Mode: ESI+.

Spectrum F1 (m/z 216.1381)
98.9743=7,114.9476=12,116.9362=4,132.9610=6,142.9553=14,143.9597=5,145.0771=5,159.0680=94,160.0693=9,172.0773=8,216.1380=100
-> C14H18NO+; most likely C14H17NO as [M+H]+. No structure assigned. Likely class: Quinolines and derivatives. Confidence 0.92. tR 4.2 min.
Structure candidates for C14H17NO [M+H]+, most likely first: 0.14 2-isopentylquinoline-4-one, CC(C)CCc1cc(=O)c2ccccc2[nH]1; 0.09 Pseudane V, CCCCCc1cc(=O)c2ccccc2[nH]1; 0.77 none of these

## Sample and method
Organism: Pseudomonas aeruginosa
Instrument: impact
Study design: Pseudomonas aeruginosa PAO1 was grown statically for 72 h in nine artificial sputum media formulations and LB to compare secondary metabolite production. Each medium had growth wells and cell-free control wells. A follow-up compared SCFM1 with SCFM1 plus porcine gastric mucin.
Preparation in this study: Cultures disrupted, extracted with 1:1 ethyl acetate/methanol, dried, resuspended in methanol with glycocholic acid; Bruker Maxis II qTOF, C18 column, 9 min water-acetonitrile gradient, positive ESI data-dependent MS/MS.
Strain: PAO1
Medium: LB
Setting: static 24-well plate, 37 C
Time: 72 h
Dataset: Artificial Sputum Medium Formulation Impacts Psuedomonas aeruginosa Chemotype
